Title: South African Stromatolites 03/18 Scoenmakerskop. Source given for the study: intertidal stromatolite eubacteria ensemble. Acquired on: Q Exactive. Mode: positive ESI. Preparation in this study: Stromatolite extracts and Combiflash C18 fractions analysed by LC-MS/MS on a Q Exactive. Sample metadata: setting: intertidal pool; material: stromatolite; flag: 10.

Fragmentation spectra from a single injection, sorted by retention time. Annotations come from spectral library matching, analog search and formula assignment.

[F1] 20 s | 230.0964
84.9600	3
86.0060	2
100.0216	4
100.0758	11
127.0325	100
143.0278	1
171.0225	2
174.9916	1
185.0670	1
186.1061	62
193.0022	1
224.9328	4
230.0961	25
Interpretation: [M+H]+ of Ergothioneine (C9H15N3O2S); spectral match. C[N+](C)(C)C(Cc1c[nH]c(=S)[nH]1)C(=O)[O-].
Fragment ions: 86.0060 C3H4NS+ (loss of C6H12N2O2) | 100.0216 C4H6NS+ (loss of C5H10N2O2) | 127.0325 C5H7N2S+ (loss of C4H9NO2) | 143.0278 C5H7N2OS+ (loss of C4H9NO) | 171.0225 C6H7N2O2S+ (loss of C3H9N) | 186.1061 C8H16N3S+ (loss of CO2) | 230.0961 C9H16N3O2S+ precursor

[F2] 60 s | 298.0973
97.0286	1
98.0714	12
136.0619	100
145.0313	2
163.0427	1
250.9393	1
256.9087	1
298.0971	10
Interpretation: Best structure, with high confidence: 5'-methylthioadenosine, CSCC1OC(n2cnc3c(N)ncnc32)C(O)C1O (C11H15N5O3S, [M+H]+).
Fragment ions: 98.0714 C4H8N3+ | 136.0619 C5H6N5+ protonated adenine | 298.0971 C11H16N5O3S+ precursor
Ranked candidates for C11H15N5O3S [M+H]+: 94% 5'-methylthioadenosine, CSCC1OC(n2cnc3c(N)ncnc32)C(O)C1O | 6% none of these

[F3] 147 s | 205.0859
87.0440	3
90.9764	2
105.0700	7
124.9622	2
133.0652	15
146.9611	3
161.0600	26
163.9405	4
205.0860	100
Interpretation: Composition C12H13O3+; not identified further.
Fragment ions: 87.0440 C4H7O2+ (loss of C8H6O) | 105.0700 C8H9+ (loss of C4H4O3) | 133.0652 C9H9O+ (loss of C3H4O2) | 161.0600 C10H9O2+ (loss of C2H4O) | 205.0860 C12H13O3+ precursor

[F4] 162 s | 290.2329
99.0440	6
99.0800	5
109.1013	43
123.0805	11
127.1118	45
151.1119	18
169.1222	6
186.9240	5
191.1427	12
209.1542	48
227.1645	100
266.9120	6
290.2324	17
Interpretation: Ion formula probably C15H32NO4+.
Fragment ions: 99.0440 C5H7O2+ (loss of C10H25NO2) | 99.0800 C6H11O+ (loss of C9H21NO3) | 109.1013 C8H13+ (loss of C7H19NO4) | 123.0805 C8H11O+ (loss of C7H21NO3) | 127.1118 C8H15O+ (loss of C7H17NO3) | 151.1119 C10H15O+ (loss of C5H17NO3) | 191.1427 C13H19O+ (loss of C2H13NO3) | 209.1542 C13H21O2+ (loss of C2H11NO2) | 227.1645 C13H23O3+ (loss of C2H9NO) | 290.2324 C15H32NO4+ precursor

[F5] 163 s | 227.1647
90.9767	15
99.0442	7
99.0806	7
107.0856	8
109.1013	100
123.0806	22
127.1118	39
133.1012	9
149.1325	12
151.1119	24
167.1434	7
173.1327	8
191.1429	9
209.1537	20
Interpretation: Composition C13H23O3+; not identified further. Possibly an in-source product of F4.
Fragment ions: 99.0442 C5H7O2+ (loss of C8H16O) | 99.0806 C6H11O+ (loss of C7H12O2) | 107.0856 C8H11+ (loss of C5H12O3) | 109.1013 C8H13+ (loss of C5H10O3) | 123.0806 C8H11O+ (loss of C5H12O2) | 127.1118 C8H15O+ (loss of C5H8O2) | 133.1012 C10H13+ (loss of C3H10O3) | 149.1325 C11H17+ (loss of C2H6O3) | 151.1119 C10H15O+ (loss of C3H8O2) | 167.1434 C11H19O+ (loss of C2H4O2) | 173.1327 C13H17+ (loss of 3 H2O) | 191.1429 C13H19O+ (loss of 2 H2O) | 209.1537 C13H21O2+ (loss of H2O)

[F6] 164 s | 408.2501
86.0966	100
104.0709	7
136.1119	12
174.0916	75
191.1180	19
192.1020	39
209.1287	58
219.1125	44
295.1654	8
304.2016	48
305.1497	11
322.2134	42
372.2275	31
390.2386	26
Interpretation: Ion formula probably C21H34N3O5+.
Fragment ions: 86.0966 C5H12N+ | 104.0709 C4H10NO2+ | 136.1119 C9H14N+ | 174.0916 C11H12NO+ | 191.1180 C11H15N2O+ | 192.1020 C11H14NO2+ | 209.1287 C11H17N2O2+ (loss of C10H17NO3) | 219.1125 C12H15N2O2+ (loss of C9H19NO3) | 295.1654 C15H23N2O4+ (loss of C6H11NO) | 304.2016 C17H26N3O2+ (loss of C4H8O3) | 305.1497 C16H21N2O4+ (loss of C5H13NO) | 322.2134 C17H28N3O3+ (loss of C4H6O2) | 372.2275 C21H30N3O3+ (loss of 2 H2O) | 390.2386 C21H32N3O4+ (loss of H2O)

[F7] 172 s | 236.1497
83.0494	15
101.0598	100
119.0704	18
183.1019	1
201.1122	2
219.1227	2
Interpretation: Composition C10H22NO5+; not identified further.
Fragment ions: 83.0494 C5H7O+ (loss of C5H15NO4) | 101.0598 C5H9O2+ (loss of C5H13NO3) | 119.0704 C5H11O3+ (loss of C5H11NO2)

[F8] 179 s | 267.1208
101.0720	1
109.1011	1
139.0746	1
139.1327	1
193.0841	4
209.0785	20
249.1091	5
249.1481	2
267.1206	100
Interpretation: Likely formula C12H20O5 ([M+Na]+, ion C12H20NaO5+).
Fragment ions: 109.1011 C8H13+ (loss of C4H7NaO5) | 139.0746 C8H11O2+ (loss of C4H9NaO3) | 193.0841 C9H14NaO3+ (loss of C3H6O2) | 209.0785 C9H14NaO4+ (loss of C3H6O) | 249.1091 C12H18NaO4+ (loss of H2O) | 267.1206 C12H20NaO5+ precursor

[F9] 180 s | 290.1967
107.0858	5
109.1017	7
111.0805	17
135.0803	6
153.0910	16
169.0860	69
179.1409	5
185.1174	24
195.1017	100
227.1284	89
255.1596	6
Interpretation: Likely formula C14H24O5 ([M+NH4]+, ion C14H28NO5+).
Fragment ions: 107.0858 C8H11+ (loss of C6H17NO5) | 109.1017 C8H13+ (loss of C6H15NO5) | 111.0805 C7H11O+ (loss of C7H17NO4) | 135.0803 C9H11O+ (loss of C5H17NO4) | 153.0910 C9H13O2+ (loss of C5H15NO3) | 185.1174 C10H17O3+ (loss of C4H11NO2) | 195.1017 C11H15O3+ (loss of C3H13NO2) | 227.1284 C12H19O4+ (loss of C2H9NO) | 255.1596 C14H23O4+ (loss of H2O + NH3)

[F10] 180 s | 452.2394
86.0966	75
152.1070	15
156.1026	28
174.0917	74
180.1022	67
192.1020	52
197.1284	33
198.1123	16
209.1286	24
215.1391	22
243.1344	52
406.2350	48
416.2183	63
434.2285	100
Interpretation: Likely formula C22H33N3O7 ([M+H]+, ion C22H34N3O7+).
Fragment ions: 86.0966 C5H12N+ | 152.1070 C9H14NO+ | 156.1026 C8H14NO2+ | 174.0917 C11H12NO+ | 180.1022 C10H14NO2+ | 192.1020 C11H14NO2+ | 197.1284 C10H17N2O2+ | 198.1123 C10H16NO3+ | 209.1286 C11H17N2O2+ | 215.1391 C10H19N2O3+ | 243.1344 C11H19N2O4+ | 406.2350 C21H32N3O5+ (loss of CH2O2) | 416.2183 C22H30N3O5+ (loss of 2 H2O) | 434.2285 C22H32N3O6+ (loss of H2O)

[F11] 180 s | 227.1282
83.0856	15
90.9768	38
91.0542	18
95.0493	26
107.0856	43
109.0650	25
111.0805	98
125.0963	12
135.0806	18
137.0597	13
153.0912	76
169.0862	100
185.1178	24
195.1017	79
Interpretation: Composition C12H19O4+; not identified further.
Fragment ions: 83.0856 C6H11+ (loss of C6H8O4) | 91.0542 C7H7+ (loss of C5H12O4) | 95.0493 C6H7O+ (loss of C6H12O3) | 107.0856 C8H11+ (loss of C4H8O4) | 109.0650 C7H9O+ (loss of C5H10O3) | 111.0805 C7H11O+ (loss of C5H8O3) | 125.0963 C8H13O+ (loss of C4H6O3) | 135.0806 C9H11O+ (loss of C3H8O3) | 137.0597 C8H9O2+ (loss of C4H10O2) | 153.0912 C9H13O2+ (loss of C3H6O2) | 169.0862 C9H13O3+ (loss of C3H6O) | 185.1178 C10H17O3+ (loss of C2H2O) | 195.1017 C11H15O3+ (loss of CH4O)

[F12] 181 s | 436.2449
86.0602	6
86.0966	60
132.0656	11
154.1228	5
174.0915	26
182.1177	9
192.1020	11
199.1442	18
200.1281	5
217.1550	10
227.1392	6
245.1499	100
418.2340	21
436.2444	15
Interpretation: Likely formula C22H33N3O6 ([M+H]+, ion C22H34N3O6+).
Fragment ions: 86.0602 C4H8NO+ | 86.0966 C5H12N+ | 132.0656 C5H10NO3+ | 154.1228 C9H16NO+ | 174.0915 C11H12NO+ | 182.1177 C10H16NO2+ | 192.1020 C11H14NO2+ | 199.1442 C10H19N2O2+ | 200.1281 C10H18NO3+ | 217.1550 C10H21N2O3+ | 227.1392 C11H19N2O3+ | 245.1499 C11H21N2O4+ (loss of C11H13NO2) | 418.2340 C22H32N3O5+ (loss of H2O) | 436.2444 C22H34N3O6+ precursor

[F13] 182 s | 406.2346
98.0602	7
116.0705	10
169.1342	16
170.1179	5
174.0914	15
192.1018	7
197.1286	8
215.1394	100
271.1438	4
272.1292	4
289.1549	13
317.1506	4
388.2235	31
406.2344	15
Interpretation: Composition C21H32N3O5+; not identified further.
Fragment ions: 98.0602 C5H8NO+ | 116.0705 C5H10NO2+ | 169.1342 C9H17N2O+ | 170.1179 C9H16NO2+ | 174.0914 C11H12NO+ | 192.1018 C11H14NO2+ | 197.1286 C10H17N2O2+ | 215.1394 C10H19N2O3+ (loss of C11H13NO2) | 272.1292 C16H18NO3+ (loss of C5H14N2O2) | 289.1549 C16H21N2O3+ (loss of C5H11NO2) | 317.1506 C17H21N2O4+ (loss of C4H11NO) | 388.2235 C21H30N3O4+ (loss of H2O) | 406.2344 C21H32N3O5+ precursor

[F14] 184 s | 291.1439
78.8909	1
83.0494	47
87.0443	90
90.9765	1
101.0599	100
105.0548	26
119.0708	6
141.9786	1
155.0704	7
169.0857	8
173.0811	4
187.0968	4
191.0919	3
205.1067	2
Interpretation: Likely formula C13H22O7 ([M+H]+, ion C13H23O7+).
Fragment ions: 83.0494 C5H7O+ | 87.0443 C4H7O2+ | 101.0599 C5H9O2+ (loss of C8H14O5) | 105.0548 C4H9O3+ (loss of C9H14O4) | 119.0708 C5H11O3+ (loss of C8H12O4) | 155.0704 C8H11O3+ (loss of C5H12O4) | 169.0857 C9H13O3+ (loss of C4H10O4) | 173.0811 C8H13O4+ (loss of C5H10O3)

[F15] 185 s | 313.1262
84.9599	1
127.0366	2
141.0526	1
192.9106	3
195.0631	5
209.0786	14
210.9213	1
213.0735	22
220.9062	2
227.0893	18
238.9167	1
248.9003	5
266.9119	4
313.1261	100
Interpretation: Likely formula C13H22O7 ([M+Na]+, ion C13H22NaO7+).
Fragment ions: 127.0366 C4H8NaO3+ (loss of C9H14O4) | 141.0526 C5H10NaO3+ (loss of C8H12O4) | 195.0631 C8H12NaO4+ (loss of C5H10O3) | 209.0786 C9H14NaO4+ (loss of C4H8O3) | 213.0735 C8H14NaO5+ (loss of C5H8O2) | 227.0893 C9H16NaO5+ (loss of C4H6O2) | 313.1261 C13H22NaO7+ precursor
Ranked candidates for C13H22O7 [M+Na]+: 12% COC(=O)CC(C)OC(=O)CC(C)OC(=O)CC(C)O | 4% 4-[3-(5-hydroxypentanoyloxy)butanoyloxy]butanoic acid, CC(CC(=O)OCCCC(=O)O)OC(=O)CCCCO | 3% 3-[3-(4-hydroxybutanoyloxy)pentanoyloxy]butanoic acid, CCC(CC(=O)OC(C)CC(=O)O)OC(=O)CCCO | 81% none of these

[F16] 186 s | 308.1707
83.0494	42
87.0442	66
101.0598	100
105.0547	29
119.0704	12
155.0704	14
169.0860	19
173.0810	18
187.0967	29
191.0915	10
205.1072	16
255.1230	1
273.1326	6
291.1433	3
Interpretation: Likely formula C13H22O7 ([M+NH4]+, ion C13H26NO7+).
Fragment ions: 83.0494 C5H7O+ | 87.0442 C4H7O2+ | 101.0598 C5H9O2+ | 105.0547 C4H9O3+ | 119.0704 C5H11O3+ (loss of C8H15NO4) | 155.0704 C8H11O3+ (loss of C5H15NO4) | 169.0860 C9H13O3+ (loss of C4H13NO4) | 173.0810 C8H13O4+ (loss of C5H13NO3) | 187.0967 C9H15O4+ (loss of C4H11NO3) | 191.0915 C8H15O5+ (loss of C5H11NO2) | 205.1072 C9H17O5+ (loss of C4H9NO2) | 273.1326 C13H21O6+ (loss of H2O + NH3)
Ranked candidates for C13H22O7 [M+NH4]+: 6% COC(=O)CC(C)OC(=O)CC(C)OC(=O)CC(C)O | 4% 3-[3-(4-hydroxybutanoyloxy)pentanoyloxy]butanoic acid, CCC(CC(=O)OC(C)CC(=O)O)OC(=O)CCCO | 90% none of these

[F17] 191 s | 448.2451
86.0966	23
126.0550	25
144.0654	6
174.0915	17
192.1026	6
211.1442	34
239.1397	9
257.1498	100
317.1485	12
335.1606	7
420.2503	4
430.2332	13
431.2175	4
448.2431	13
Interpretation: Ion formula probably C23H34N3O6+.
Fragment ions: 86.0966 C5H12N+ | 126.0550 C6H8NO2+ | 144.0654 C6H10NO3+ | 174.0915 C11H12NO+ | 192.1026 C11H14NO2+ | 211.1442 C11H19N2O2+ | 239.1397 C12H19N2O3+ | 257.1498 C12H21N2O4+ (loss of C11H13NO2) | 317.1485 C17H21N2O4+ (loss of C6H13NO2) | 335.1606 C17H23N2O5+ (loss of C6H11NO) | 420.2503 C22H34N3O5+ (loss of CO) | 430.2332 C23H32N3O5+ (loss of H2O) | 448.2431 C23H34N3O6+ precursor

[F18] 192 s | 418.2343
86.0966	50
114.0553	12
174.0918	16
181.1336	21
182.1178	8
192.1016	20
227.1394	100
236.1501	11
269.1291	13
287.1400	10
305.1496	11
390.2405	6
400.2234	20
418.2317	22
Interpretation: Composition C22H32N3O5+; not identified further.
Fragment ions: 86.0966 C5H12N+ | 114.0553 C5H8NO2+ | 174.0918 C11H12NO+ | 181.1336 C10H17N2O+ | 182.1178 C10H16NO2+ | 192.1016 C11H14NO2+ | 227.1394 C11H19N2O3+ (loss of C11H13NO2) | 236.1501 C10H22NO5+ (loss of C12H10N2) | 269.1291 C16H17N2O2+ (loss of C6H15NO3) | 287.1400 C16H19N2O3+ (loss of C6H13NO2) | 305.1496 C16H21N2O4+ (loss of C6H11NO) | 390.2405 C21H32N3O4+ (loss of CO) | 400.2234 C22H30N3O4+ (loss of H2O) | 418.2317 C22H32N3O5+ precursor

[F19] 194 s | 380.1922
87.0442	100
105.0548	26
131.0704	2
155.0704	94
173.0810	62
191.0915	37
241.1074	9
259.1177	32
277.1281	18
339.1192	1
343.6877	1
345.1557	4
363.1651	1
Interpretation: Likely formula C16H26O9 ([M+NH4]+, ion C16H30NO9+).
Fragment ions: 87.0442 C4H7O2+ | 105.0548 C4H9O3+ | 155.0704 C8H11O3+ | 173.0810 C8H13O4+ | 191.0915 C8H15O5+ (loss of C8H15NO4) | 259.1177 C12H19O6+ (loss of C4H11NO3) | 277.1281 C12H21O7+ (loss of C4H9NO2)
Ranked candidates for C16H26O9 [M+NH4]+: 52% CC(O)CC(=O)OC(C)CC(=O)OC(C)CC(=O)OC(C)CC(=O)O | 48% none of these

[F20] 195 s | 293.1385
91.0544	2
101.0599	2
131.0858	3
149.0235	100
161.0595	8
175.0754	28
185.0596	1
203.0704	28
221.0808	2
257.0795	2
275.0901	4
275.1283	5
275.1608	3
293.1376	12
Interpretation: Composition C16H21O5+; not identified further.
Fragment ions: 149.0235 C8H5O3+ (loss of C8H16O2) | 161.0595 C10H9O2+ (loss of C6H12O3) | 175.0754 C11H11O2+ (loss of C5H10O3) | 203.0704 C12H11O3+ (loss of C4H10O2) | 275.1283 C16H19O4+ (loss of H2O) | 293.1376 C16H21O5+ precursor

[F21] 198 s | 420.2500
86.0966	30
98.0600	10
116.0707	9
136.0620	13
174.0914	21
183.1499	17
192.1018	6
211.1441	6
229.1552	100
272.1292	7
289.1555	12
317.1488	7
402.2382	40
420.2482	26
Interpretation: Likely formula C22H33N3O5 ([M+H]+, ion C22H34N3O5+).
Fragment ions: 86.0966 C5H12N+ | 98.0600 C5H8NO+ | 116.0707 C5H10NO2+ | 174.0914 C11H12NO+ | 183.1499 C10H19N2O+ | 192.1018 C11H14NO2+ | 211.1441 C11H19N2O2+ | 229.1552 C11H21N2O3+ (loss of C11H13NO2) | 272.1292 C16H18NO3+ (loss of C6H16N2O2) | 289.1555 C16H21N2O3+ (loss of C6H13NO2) | 317.1488 C17H21N2O4+ (loss of C5H13NO) | 402.2382 C22H32N3O4+ (loss of H2O) | 420.2482 C22H34N3O5+ precursor

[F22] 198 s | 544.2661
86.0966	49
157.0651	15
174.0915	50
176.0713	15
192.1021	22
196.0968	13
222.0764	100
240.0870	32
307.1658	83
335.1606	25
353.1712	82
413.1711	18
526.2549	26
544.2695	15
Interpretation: Likely formula C28H37N3O8 ([M+H]+, ion C28H38N3O8+).
Fragment ions: 86.0966 C5H12N+ | 157.0651 C11H9O+ | 174.0915 C11H12NO+ | 176.0713 C10H10NO2+ | 192.1021 C11H14NO2+ | 196.0968 C10H14NO3+ | 222.0764 C11H12NO4+ | 240.0870 C11H14NO5+ | 307.1658 C16H23N2O4+ | 335.1606 C17H23N2O5+ | 353.1712 C17H25N2O6+ (loss of C11H13NO2) | 413.1711 C22H25N2O6+ (loss of C6H13NO2) | 526.2549 C28H36N3O7+ (loss of H2O) | 544.2695 C28H38N3O8+ precursor

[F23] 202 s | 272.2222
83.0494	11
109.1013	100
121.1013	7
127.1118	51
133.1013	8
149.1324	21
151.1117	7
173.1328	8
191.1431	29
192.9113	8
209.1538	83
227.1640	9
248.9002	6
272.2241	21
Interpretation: Likely formula C15H26O3 ([M+NH4]+, ion C15H30NO3+).
Fragment ions: 83.0494 C5H7O+ (loss of C10H23NO2) | 109.1013 C8H13+ (loss of C7H17NO3) | 121.1013 C9H13+ (loss of C6H17NO3) | 127.1118 C8H15O+ (loss of C7H15NO2) | 133.1013 C10H13+ (loss of C5H17NO3) | 149.1324 C11H17+ (loss of C4H13NO3) | 173.1328 C13H17+ (loss of C2H13NO3) | 191.1431 C13H19O+ (loss of C2H11NO2) | 209.1538 C13H21O2+ (loss of C2H9NO) | 227.1640 C13H23O3+ (loss of C2H7N) | 272.2241 C15H30NO3+ precursor

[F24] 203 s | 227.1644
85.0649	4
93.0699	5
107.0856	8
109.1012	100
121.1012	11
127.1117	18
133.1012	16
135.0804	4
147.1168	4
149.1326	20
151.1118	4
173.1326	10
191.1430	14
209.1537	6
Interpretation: Composition C13H23O3+; not identified further.
Fragment ions: 85.0649 C5H9O+ (loss of C8H14O2) | 93.0699 C7H9+ (loss of C6H14O3) | 107.0856 C8H11+ (loss of C5H12O3) | 109.1012 C8H13+ (loss of C5H10O3) | 121.1012 C9H13+ (loss of C4H10O3) | 127.1117 C8H15O+ (loss of C5H8O2) | 133.1012 C10H13+ (loss of C3H10O3) | 149.1326 C11H17+ (loss of C2H6O3) | 151.1118 C10H15O+ (loss of C3H8O2) | 173.1326 C13H17+ (loss of 3 H2O) | 191.1430 C13H19O+ (loss of 2 H2O) | 209.1537 C13H21O2+ (loss of H2O)

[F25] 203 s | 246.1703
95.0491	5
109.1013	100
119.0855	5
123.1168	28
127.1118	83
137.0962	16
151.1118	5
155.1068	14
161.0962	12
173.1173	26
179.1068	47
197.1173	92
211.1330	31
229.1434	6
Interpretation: Composition C12H24NO4+; not identified further.
Fragment ions: 95.0491 C6H7O+ (loss of C6H17NO3) | 109.1013 C8H13+ (loss of C4H11NO4) | 119.0855 C9H11+ (loss of C3H13NO4) | 123.1168 C9H15+ (loss of C3H9NO4) | 127.1118 C8H15O+ (loss of C4H9NO3) | 137.0962 C9H13O+ (loss of C3H11NO3) | 151.1118 C10H15O+ (loss of C2H9NO3) | 155.1068 C9H15O2+ (loss of C3H9NO2) | 161.0962 C11H13O+ (loss of CH11NO3) | 173.1173 C9H17O3+ (loss of C3H7NO) | 179.1068 C11H15O2+ (loss of CH9NO2) | 197.1173 C11H17O3+ (loss of CH7NO) | 211.1330 C12H19O3+ (loss of H2O + NH3) | 229.1434 C12H21O4+ (loss of NH3)

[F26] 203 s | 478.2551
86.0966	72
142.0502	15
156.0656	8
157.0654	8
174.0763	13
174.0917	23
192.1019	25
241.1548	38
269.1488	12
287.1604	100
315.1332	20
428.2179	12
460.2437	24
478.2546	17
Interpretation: Likely formula C24H35N3O7 ([M+H]+, ion C24H36N3O7+).
Fragment ions: 86.0966 C5H12N+ | 142.0502 C6H8NO3+ | 156.0656 C7H10NO3+ | 157.0654 C11H9O+ | 174.0763 C7H12NO4+ | 174.0917 C11H12NO+ | 192.1019 C11H14NO2+ | 241.1548 C12H21N2O3+ | 269.1488 C13H21N2O4+ | 287.1604 C13H23N2O5+ (loss of C11H13NO2) | 315.1332 C17H19N2O4+ (loss of C7H17NO3) | 428.2179 C23H30N3O5+ (loss of CH6O2) | 460.2437 C24H34N3O6+ (loss of H2O) | 478.2546 C24H36N3O7+ precursor

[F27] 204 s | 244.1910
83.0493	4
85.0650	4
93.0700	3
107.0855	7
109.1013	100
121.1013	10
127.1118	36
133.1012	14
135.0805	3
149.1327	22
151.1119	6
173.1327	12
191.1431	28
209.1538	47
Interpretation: Likely formula C13H22O3 ([M+NH4]+, ion C13H26NO3+).
Fragment ions: 107.0855 C8H11+ (loss of C5H15NO3) | 109.1013 C8H13+ (loss of C5H13NO3) | 121.1013 C9H13+ (loss of C4H13NO3) | 127.1118 C8H15O+ (loss of C5H11NO2) | 133.1012 C10H13+ (loss of C3H13NO3) | 149.1327 C11H17+ (loss of C2H9NO3) | 151.1119 C10H15O+ (loss of C3H11NO2) | 173.1327 C13H17+ (loss of H9NO3) | 191.1431 C13H19O+ (loss of 2 H2O + NH3) | 209.1538 C13H21O2+ (loss of H2O + NH3)

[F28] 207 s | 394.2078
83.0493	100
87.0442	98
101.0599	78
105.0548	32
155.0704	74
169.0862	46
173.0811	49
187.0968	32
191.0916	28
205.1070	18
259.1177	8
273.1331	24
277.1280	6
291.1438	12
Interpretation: Likely formula C17H28O9 ([M+NH4]+, ion C17H32NO9+). Likely class: Carboxylic acids and derivatives.
Fragment ions: 83.0493 C5H7O+ | 87.0442 C4H7O2+ | 101.0599 C5H9O2+ | 105.0548 C4H9O3+ | 155.0704 C8H11O3+ | 169.0862 C9H13O3+ | 173.0811 C8H13O4+ | 187.0968 C9H15O4+ | 191.0916 C8H15O5+ | 205.1070 C9H17O5+ (loss of C8H15NO4) | 259.1177 C12H19O6+ (loss of C5H13NO3) | 273.1331 C13H21O6+ (loss of C4H11NO3) | 277.1280 C12H21O7+ (loss of C5H11NO2) | 291.1438 C13H23O7+ (loss of C4H9NO2)
Ranked candidates for C17H28O9 [M+NH4]+: 9% CCC(O)CC(=O)OC(C)CC(=O)OC(C)CC(=O)OC(C)CC(=O)O (in silico) | 3% COC(=O)CC(C)OC(=O)CC(C)OC(=O)CC(C)OC(=O)CC(C)O (in silico) | 88% none of these

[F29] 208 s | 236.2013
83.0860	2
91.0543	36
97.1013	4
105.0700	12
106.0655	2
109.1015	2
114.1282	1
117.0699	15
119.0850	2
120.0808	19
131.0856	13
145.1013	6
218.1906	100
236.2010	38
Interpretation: Likely formula C15H25NO ([M+H]+, ion C15H26NO+). Likely class: Benzene and substituted derivatives.
Fragment ions: 91.0543 C7H7+ (loss of C8H19NO) | 105.0700 C8H9+ (loss of C7H17NO) | 117.0699 C9H9+ (loss of C6H17NO) | 120.0808 C8H10N+ (loss of C7H16O) | 218.1906 C15H24N+ (loss of H2O) | 236.2010 C15H26NO+ precursor
Ranked candidates for C15H25NO [M+H]+: 14% 2-amino-1-phenylnonan-3-ol, CCCCCCC(O)C(N)Cc1ccccc1 | 4% 2-amino-7-methyl-1-phenyloctan-3-ol, CC(C)CCCC(O)C(N)Cc1ccccc1 | 82% none of these

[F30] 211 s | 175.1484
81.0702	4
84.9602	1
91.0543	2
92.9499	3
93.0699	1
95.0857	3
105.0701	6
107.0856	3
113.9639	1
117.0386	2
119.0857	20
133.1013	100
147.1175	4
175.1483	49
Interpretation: Composition C13H19+; not identified further.
Fragment ions: 105.0701 C8H9+ (loss of C5H10) | 119.0857 C9H11+ (loss of C4H8) | 133.1013 C10H13+ (loss of C3H6) | 147.1175 C11H15+ (loss of C2H4) | 175.1483 C13H19+ precursor
Ranked candidates for C13H20O [M+H-H2O]+: 12% 2,5,5-trimethyl-1,3,6,7-tetrahydronaphthalen-2-ol, CC1(O)CC=C2C(=CCCC2(C)C)C1 | 3% CC1=CC2=CC(O)CC(C)(C)C2CC1 (in silico) | 85% none of these

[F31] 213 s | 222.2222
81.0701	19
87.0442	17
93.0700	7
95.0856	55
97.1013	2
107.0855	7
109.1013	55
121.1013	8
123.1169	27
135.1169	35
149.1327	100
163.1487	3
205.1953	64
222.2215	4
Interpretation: Composition C15H28N+; not identified further.
Fragment ions: 81.0701 C6H9+ (loss of C9H19N) | 93.0700 C7H9+ (loss of C8H19N) | 95.0856 C7H11+ (loss of C8H17N) | 107.0855 C8H11+ (loss of C7H17N) | 109.1013 C8H13+ (loss of C7H15N) | 121.1013 C9H13+ (loss of C6H15N) | 123.1169 C9H15+ (loss of C6H13N) | 135.1169 C10H15+ (loss of C5H13N) | 149.1327 C11H17+ (loss of C4H11N) | 205.1953 C15H25+ (loss of NH3) | 222.2215 C15H28N+ precursor

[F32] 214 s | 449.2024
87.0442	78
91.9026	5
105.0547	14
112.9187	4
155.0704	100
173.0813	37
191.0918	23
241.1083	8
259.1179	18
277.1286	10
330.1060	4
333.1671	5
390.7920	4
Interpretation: Composition C20H33O11+; not identified further. Likely class: Carboxylic acids and derivatives.
Fragment ions: 87.0442 C4H7O2+ | 105.0547 C4H9O3+ | 155.0704 C8H11O3+ | 173.0813 C8H13O4+ | 191.0918 C8H15O5+ | 241.1083 C12H17O5+ | 259.1179 C12H19O6+ (loss of C8H14O5) | 277.1286 C12H21O7+ (loss of C8H12O4)

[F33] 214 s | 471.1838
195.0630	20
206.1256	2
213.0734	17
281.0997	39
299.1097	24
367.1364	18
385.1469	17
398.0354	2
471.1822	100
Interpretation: Likely formula C20H32O11 ([M+Na]+, ion C20H32NaO11+). Likely class: Carboxylic acids and derivatives.
Fragment ions: 195.0630 C8H12NaO4+ | 213.0734 C8H14NaO5+ | 281.0997 C12H18NaO6+ (loss of C8H14O5) | 299.1097 C12H20NaO7+ (loss of C8H12O4) | 367.1364 C16H24NaO8+ (loss of C4H8O3) | 385.1469 C16H26NaO9+ (loss of C4H6O2) | 471.1822 C20H32NaO11+ precursor
Ranked candidates for C20H32O11 [M+Na]+: 57% CC(O)CC(=O)OC(C)CC(=O)OC(C)CC(=O)OC(C)CC(=O)OC(C)CC(=O)O | 43% none of these
